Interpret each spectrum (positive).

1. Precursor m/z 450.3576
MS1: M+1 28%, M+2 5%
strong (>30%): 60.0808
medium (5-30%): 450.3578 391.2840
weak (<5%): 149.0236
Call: Ion formula C27H48NO4+; adduct and structure open. Elutes at 27.8 min. CE 21.
Annotated peaks: 60.0808: C3H10N+; 149.0236: C8H5O3+; 391.2840: C24H39O4+; 450.3578: C27H48NO4+ precursor

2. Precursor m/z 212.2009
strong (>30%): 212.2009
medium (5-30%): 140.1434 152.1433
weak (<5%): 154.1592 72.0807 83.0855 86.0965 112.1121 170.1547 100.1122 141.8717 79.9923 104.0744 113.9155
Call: Ion formula C13H26NO+; adduct and structure open. Elutes at 27.5 min. CE 21.
Annotated peaks: 72.0807: C4H10N+; 83.0855: C6H11+; 86.0965: C5H12N+; 100.1122: C6H14N+; 112.1121: C7H14N+; 140.1434: C9H18N+; 152.1433: C10H18N+; 154.1592: C10H20N+; 170.1547: C10H20NO+; 212.2009: C13H26NO+ precursor

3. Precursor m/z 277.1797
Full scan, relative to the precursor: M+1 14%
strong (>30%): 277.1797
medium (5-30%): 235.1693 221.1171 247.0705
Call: Ion formula C17H25O3+; adduct and structure open. Elutes at 28.9 min. CE 21.
Annotated peaks: 221.1171: C13H17O3+; 235.1693: C15H23O2+; 277.1797: C17H25O3+ precursor

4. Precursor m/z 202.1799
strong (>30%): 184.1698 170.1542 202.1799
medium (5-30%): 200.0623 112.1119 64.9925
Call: Ion C11H24NO2+, likely [M+H]+ of C11H23NO2; structure open. Elutes at 27.6 min. CE 21.
Annotated peaks: 112.1119: C7H14N+; 170.1542: C10H20NO+; 184.1698: C11H22NO+; 202.1799: C11H24NO2+ precursor
Possible structures for C11H23NO2 [M+H]+ (probability): 11-aminoundecanoicacid, NCCCCCCCCCCC(=O)O 11%; something else 89%

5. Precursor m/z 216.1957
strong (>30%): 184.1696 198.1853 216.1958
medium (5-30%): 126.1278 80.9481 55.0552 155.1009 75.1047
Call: Ion C12H26NO2+, likely [M+H]+ of C12H25NO2; structure open. Elutes at 27.9 min. CE 21.
Annotated peaks: 55.0552: C4H7+; 126.1278: C8H16N+; 184.1696: C11H22NO+; 198.1853: C12H24NO+; 216.1958: C12H26NO2+ precursor

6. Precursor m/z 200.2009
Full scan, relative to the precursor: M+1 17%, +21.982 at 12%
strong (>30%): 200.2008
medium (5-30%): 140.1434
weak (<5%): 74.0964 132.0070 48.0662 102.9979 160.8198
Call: Ion formula C12H26NO+; adduct and structure open. Elutes at 28.9 min. CE 21.
Annotated peaks: 74.0964: C4H12N+; 140.1434: C9H18N+; 200.2008: C12H26NO+ precursor

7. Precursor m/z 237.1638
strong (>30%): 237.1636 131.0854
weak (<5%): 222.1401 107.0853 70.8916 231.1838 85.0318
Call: Ion formula C18H21+; adduct and structure open. Elutes at 27.6 min. CE 21.
Annotated peaks: 107.0853: C8H11+; 131.0854: C10H11+; 222.1401: C17H18+•; 237.1636: C18H21+ precursor

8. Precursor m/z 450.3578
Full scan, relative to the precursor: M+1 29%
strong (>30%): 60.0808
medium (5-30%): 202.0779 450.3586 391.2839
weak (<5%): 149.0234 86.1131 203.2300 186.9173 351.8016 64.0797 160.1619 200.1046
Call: Ion formula C27H48NO4+; adduct and structure open. Elutes at 28.1 min. CE 21.
Annotated peaks: 60.0808: C3H10N+; 149.0234: C8H5O3+; 391.2839: C24H39O4+; 450.3586: C27H48NO4+ precursor

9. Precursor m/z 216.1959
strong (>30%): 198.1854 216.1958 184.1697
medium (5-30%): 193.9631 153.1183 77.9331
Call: Ion formula C12H26NO2+; adduct and structure open. Elutes at 28.5 min. CE 21.
Annotated peaks: 184.1697: C11H22NO+; 198.1854: C12H24NO+; 216.1958: C12H26NO2+ precursor

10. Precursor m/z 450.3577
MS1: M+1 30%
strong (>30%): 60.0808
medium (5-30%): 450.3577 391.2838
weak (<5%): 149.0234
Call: Ion formula C27H48NO4+; adduct and structure open. Elutes at 27.9 min. CE 21.
Annotated peaks: 60.0808: C3H10N+; 149.0234: C8H5O3+; 391.2838: C24H39O4+; 450.3577: C27H48NO4+ precursor

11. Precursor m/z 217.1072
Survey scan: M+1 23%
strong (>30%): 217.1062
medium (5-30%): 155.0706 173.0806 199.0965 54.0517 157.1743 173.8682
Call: Formula only (level 4): C10H16O5, [M+H]+. Elutes at 29.1 min. CE 21.
Annotated peaks: 155.0706: C8H11O3+; 173.0806: C8H13O4+; 199.0965: C10H15O4+; 217.1062: C10H17O5+ precursor

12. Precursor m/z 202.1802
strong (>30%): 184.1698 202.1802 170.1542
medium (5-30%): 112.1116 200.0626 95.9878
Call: Ion C11H24NO2+, likely [M+H]+ of C11H23NO2; structure open. Elutes at 27.9 min. CE 21.
Annotated peaks: 112.1116: C7H14N+; 170.1542: C10H20NO+; 184.1698: C11H22NO+; 202.1802: C11H24NO2+ precursor
Possible structures for C11H23NO2 [M+H]+ (probability): 11-aminoundecanoicacid, NCCCCCCCCCCC(=O)O 11%; something else 89%

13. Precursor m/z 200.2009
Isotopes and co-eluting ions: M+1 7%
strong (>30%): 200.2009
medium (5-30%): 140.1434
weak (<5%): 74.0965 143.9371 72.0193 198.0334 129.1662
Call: Ion formula C12H26NO+; adduct and structure open. Elutes at 28.0 min. CE 21.
Annotated peaks: 74.0965: C4H12N+; 140.1434: C9H18N+; 200.2009: C12H26NO+ precursor

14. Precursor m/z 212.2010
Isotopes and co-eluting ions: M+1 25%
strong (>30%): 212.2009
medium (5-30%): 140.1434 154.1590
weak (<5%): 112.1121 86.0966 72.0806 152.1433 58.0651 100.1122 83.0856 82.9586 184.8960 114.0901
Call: Ion formula C13H26NO+; adduct and structure open. Elutes at 28.0 min. CE 21.
Annotated peaks: 58.0651: C3H8N+; 72.0806: C4H10N+; 83.0856: C6H11+; 86.0966: C5H12N+; 100.1122: C6H14N+; 112.1121: C7H14N+; 140.1434: C9H18N+; 152.1433: C10H18N+; 154.1590: C10H20N+; 212.2009: C13H26NO+ precursor

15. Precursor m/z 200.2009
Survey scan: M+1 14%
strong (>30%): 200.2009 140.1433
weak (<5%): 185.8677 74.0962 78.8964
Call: Ion formula C12H26NO+; adduct and structure open. Elutes at 28.3 min. CE 21.
Annotated peaks: 74.0962: C4H12N+; 140.1433: C9H18N+; 200.2009: C12H26NO+ precursor

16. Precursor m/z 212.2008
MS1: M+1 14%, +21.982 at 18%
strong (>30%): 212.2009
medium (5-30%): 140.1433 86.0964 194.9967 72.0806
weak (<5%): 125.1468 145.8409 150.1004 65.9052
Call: Ion formula C13H26NO+; adduct and structure open. Elutes at 29.4 min. CE 21.
Annotated peaks: 72.0806: C4H10N+; 86.0964: C5H12N+; 140.1433: C9H18N+; 212.2009: C13H26NO+ precursor

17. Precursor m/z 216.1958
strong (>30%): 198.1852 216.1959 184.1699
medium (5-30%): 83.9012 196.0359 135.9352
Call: Ion formula C12H26NO2+; adduct and structure open. Elutes at 29.1 min. CE 21.
Annotated peaks: 184.1699: C11H22NO+; 198.1852: C12H24NO+; 216.1959: C12H26NO2+ precursor

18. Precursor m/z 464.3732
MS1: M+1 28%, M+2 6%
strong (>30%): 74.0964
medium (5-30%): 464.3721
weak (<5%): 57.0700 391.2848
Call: Ion formula probably C28H50NO4+. Elutes at 27.6 min. CE 21.
Annotated peaks: 74.0964: C4H12N+; 464.3721: C28H50NO4+ precursor

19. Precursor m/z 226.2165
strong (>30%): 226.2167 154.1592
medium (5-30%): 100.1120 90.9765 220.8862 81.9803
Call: Ion formula C14H28NO+; adduct and structure open. Elutes at 29.3 min. CE 21.
Annotated peaks: 100.1120: C6H14N+; 154.1592: C10H20N+; 226.2167: C14H28NO+ precursor

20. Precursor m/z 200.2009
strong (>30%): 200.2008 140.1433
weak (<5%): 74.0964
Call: Ion formula C12H26NO+; adduct and structure open. Elutes at 27.6 min. CE 21.
Annotated peaks: 140.1433: C9H18N+; 200.2008: C12H26NO+ precursor

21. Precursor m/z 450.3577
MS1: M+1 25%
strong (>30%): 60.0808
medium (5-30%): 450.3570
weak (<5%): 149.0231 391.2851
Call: Ion formula C27H48NO4+; adduct and structure open. Elutes at 27.7 min. CE 21.
Annotated peaks: 60.0808: C3H10N+; 149.0231: C8H5O3+; 391.2851: C24H39O4+; 450.3570: C27H48NO4+ precursor

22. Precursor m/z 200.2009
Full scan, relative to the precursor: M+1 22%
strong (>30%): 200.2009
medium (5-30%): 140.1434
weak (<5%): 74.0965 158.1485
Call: Ion formula C12H26NO+; adduct and structure open. Elutes at 28.5 min. CE 21.
Annotated peaks: 74.0965: C4H12N+; 140.1434: C9H18N+; 200.2009: C12H26NO+ precursor

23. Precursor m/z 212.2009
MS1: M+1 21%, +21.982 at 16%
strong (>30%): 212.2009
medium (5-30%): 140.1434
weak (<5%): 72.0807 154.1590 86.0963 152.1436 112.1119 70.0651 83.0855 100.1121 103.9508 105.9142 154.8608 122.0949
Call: Ion formula C13H26NO+; adduct and structure open. Elutes at 27.8 min. CE 21.
Annotated peaks: 70.0651: C4H8N+; 72.0807: C4H10N+; 83.0855: C6H11+; 86.0963: C5H12N+; 100.1121: C6H14N+; 112.1119: C7H14N+; 140.1434: C9H18N+; 152.1436: C10H18N+; 154.1590: C10H20N+; 212.2009: C13H26NO+ precursor

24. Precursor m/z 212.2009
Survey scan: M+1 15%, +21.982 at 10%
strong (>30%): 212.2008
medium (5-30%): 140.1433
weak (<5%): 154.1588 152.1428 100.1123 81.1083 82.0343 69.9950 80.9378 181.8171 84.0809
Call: Ion formula C13H26NO+; adduct and structure open. Elutes at 28.3 min. CE 21.
Annotated peaks: 84.0809: C5H10N+; 100.1123: C6H14N+; 140.1433: C9H18N+; 152.1428: C10H18N+; 154.1588: C10H20N+; 212.2008: C13H26NO+ precursor

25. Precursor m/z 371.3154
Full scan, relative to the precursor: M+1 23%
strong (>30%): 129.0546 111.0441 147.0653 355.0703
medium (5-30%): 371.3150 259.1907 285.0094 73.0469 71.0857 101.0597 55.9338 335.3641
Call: Level 3: C22H42O4 | [M+H]+ | Di(2-ethylhexyl) adipate or isomer | CCCCC(CC)COC(=O)CCCCC(=O)OCC(CC)CCCC. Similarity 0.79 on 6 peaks. Elutes at 27.6 min. CE 21.
Annotated peaks: 71.0857: C5H11+; 101.0597: C5H9O2+; 111.0441: C6H7O2+; 129.0546: C6H9O3+; 147.0653: C6H11O4+; 259.1907: C14H27O4+; 371.3150: C22H43O4+ precursor

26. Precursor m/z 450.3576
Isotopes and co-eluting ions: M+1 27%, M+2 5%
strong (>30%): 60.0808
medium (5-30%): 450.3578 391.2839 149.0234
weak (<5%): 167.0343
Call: Ion formula C27H48NO4+; adduct and structure open. Elutes at 27.5 min. CE 21.
Annotated peaks: 60.0808: C3H10N+; 149.0234: C8H5O3+; 391.2839: C24H39O4+; 450.3578: C27H48NO4+ precursor

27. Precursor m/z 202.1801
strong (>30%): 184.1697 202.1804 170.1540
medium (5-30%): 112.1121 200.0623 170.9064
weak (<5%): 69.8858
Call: Ion C11H24NO2+, likely [M+H]+ of C11H23NO2; structure open. Elutes at 27.7 min. CE 21.
Annotated peaks: 112.1121: C7H14N+; 170.1540: C10H20NO+; 184.1697: C11H22NO+; 202.1804: C11H24NO2+ precursor
Possible structures for C11H23NO2 [M+H]+ (probability): 11-aminoundecanoicacid, NCCCCCCCCCCC(=O)O 11%; something else 89%

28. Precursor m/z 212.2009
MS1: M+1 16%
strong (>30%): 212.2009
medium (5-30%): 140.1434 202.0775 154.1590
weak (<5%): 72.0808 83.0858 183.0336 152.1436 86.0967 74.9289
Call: Ion formula C13H26NO+; adduct and structure open. Elutes at 28.1 min. CE 21.
Annotated peaks: 72.0808: C4H10N+; 83.0858: C6H11+; 86.0967: C5H12N+; 140.1434: C9H18N+; 152.1436: C10H18N+; 154.1590: C10H20N+; 212.2009: C13H26NO+ precursor

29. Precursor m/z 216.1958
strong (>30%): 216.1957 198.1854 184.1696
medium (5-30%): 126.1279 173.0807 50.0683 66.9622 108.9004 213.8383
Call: Ion C12H26NO2+, likely [M+H]+ of C12H25NO2; structure open. Elutes at 27.7 min. CE 21.
Annotated peaks: 126.1279: C8H16N+; 184.1696: C11H22NO+; 198.1854: C12H24NO+; 216.1957: C12H26NO2+ precursor

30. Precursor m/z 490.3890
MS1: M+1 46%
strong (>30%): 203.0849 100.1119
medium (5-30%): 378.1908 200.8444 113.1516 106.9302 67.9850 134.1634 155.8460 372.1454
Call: Ion formula C30H52NO4+; adduct and structure open. Elutes at 27.8 min. CE 21.
Annotated peaks: 100.1119: C6H14N+; 203.0849: C16H11+

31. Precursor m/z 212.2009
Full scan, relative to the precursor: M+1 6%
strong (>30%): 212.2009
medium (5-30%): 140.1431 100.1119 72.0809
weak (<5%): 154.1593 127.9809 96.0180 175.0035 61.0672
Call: Ion formula C13H26NO+; adduct and structure open. Elutes at 28.6 min. CE 21.
Annotated peaks: 72.0809: C4H10N+; 100.1119: C6H14N+; 140.1431: C9H18N+; 154.1593: C10H20N+; 212.2009: C13H26NO+ precursor

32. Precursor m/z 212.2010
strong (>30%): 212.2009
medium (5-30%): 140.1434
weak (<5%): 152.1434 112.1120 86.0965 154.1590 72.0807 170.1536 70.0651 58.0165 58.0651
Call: Ion formula C13H26NO+; adduct and structure open. Elutes at 27.7 min. CE 21.
Annotated peaks: 58.0651: C3H8N+; 70.0651: C4H8N+; 72.0807: C4H10N+; 86.0965: C5H12N+; 112.1120: C7H14N+; 140.1434: C9H18N+; 152.1434: C10H18N+; 154.1590: C10H20N+; 170.1536: C10H20NO+; 212.2009: C13H26NO+ precursor

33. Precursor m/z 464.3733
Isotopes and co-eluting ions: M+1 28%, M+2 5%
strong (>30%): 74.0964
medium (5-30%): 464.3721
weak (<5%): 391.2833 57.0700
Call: Ion formula probably C28H50NO4+. Elutes at 27.7 min. CE 21.
Annotated peaks: 74.0964: C4H12N+; 464.3721: C28H50NO4+ precursor

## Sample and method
Source: Homo sapiens; human cytomegalovirus
Mass spectrometer: Thermo Orbitrap Exploris 240
This injection: time: 72 hours post infection; material: cultured primary fibroblast cells; treatment: HCMV infection with vehicle (water); method: positive mode, reversed phase C18; strain: primary human foreskin fibroblasts (HFF); dna synthesis inhibtor: H20 Time
Project: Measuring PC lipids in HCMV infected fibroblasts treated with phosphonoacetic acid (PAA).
